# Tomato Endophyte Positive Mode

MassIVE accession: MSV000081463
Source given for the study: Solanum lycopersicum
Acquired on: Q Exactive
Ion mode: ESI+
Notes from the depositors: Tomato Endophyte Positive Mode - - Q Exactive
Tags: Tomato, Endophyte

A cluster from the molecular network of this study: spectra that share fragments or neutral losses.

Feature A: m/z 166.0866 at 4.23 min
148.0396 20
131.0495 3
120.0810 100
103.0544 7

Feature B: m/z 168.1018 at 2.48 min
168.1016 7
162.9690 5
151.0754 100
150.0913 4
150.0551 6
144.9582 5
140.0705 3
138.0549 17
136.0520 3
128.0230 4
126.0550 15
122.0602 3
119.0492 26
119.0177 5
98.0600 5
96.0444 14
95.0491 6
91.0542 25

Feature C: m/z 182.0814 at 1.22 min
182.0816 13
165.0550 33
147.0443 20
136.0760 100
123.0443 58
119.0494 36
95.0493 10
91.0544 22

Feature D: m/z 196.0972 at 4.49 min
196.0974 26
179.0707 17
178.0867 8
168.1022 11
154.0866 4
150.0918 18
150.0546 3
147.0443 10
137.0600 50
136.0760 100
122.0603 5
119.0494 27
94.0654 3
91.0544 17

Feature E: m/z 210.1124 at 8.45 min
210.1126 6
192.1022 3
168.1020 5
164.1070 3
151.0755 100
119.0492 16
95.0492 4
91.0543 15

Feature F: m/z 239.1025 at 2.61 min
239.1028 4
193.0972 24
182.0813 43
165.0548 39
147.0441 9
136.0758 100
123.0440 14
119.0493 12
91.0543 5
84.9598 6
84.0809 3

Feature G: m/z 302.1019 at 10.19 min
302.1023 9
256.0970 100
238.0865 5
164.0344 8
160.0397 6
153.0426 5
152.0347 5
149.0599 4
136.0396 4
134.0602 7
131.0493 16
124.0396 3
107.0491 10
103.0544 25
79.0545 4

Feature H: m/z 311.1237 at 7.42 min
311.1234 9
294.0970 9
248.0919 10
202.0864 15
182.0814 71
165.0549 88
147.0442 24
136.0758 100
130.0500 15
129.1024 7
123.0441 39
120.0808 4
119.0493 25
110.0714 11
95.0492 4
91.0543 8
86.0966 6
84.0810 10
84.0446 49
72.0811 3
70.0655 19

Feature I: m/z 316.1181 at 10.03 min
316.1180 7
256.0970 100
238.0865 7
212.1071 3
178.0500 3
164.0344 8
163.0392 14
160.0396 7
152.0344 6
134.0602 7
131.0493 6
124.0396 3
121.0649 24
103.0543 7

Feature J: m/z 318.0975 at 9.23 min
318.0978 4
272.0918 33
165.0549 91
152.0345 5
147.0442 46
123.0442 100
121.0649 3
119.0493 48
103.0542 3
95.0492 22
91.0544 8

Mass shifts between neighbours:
F to H: +72.0212, +C3H4O2
C to F: +57.0211, +C2H3NO
C to J: +136.0160, +C7H4O3
C to D: +14.0157, +CH2
A to C: +15.9949, +O
C to E: +28.0310, +C2H4
G to J: +15.9956, +O
B to E: +42.0106, +C2H2O
G to I: +14.0162, +CH2

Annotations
F: [M+H]+ of Gly-Tyr (C11H14N2O4); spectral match. NCC(=O)NC(Cc1ccc(O)cc1)C(=O)O
H: [M+H]+, C14H18N2O6, NC(CCC(O)=NC(Cc1ccc(O)cc1)C(=O)O)C(=O)O, Glutamyltyrosine [level 2]
C: Composition C9H12NO3+; not identified further. Class: Carboxylic acids and derivatives. Confidence 1.00.
J: Likely formula C16H15NO6 ([M+H]+, ion C16H16NO6+). Class: Carboxylic acids and derivatives. Confidence 1.00.
D: Tentative: Tyrosine methyl ester (C10H13NO3, [M+H]+), COC(=O)C(N)Cc1ccc(O)cc1, or a close isomer. Belongs to Organic acids and derivatives / Carboxylic acids and derivatives.
A: Phenylalanine, C9H11NO2, [M+H]+, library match (level 2). SMILES NC(Cc1ccccc1)C(=O)O
E: Level 2: C11H15NO3 | [M+H]+ | COc1cc(CCNC(C)=O)ccc1O
G: Likely formula C16H15NO5 ([M+H]+, ion C16H16NO5+). Class: Carboxylic acids and derivatives.
B: Likely formula C9H13NO2 ([M+H]+, ion C9H14NO2+). Class: Phenols. Confidence 0.95.
I: Tentative composition C17H18NO5+. Confidence 0.51.
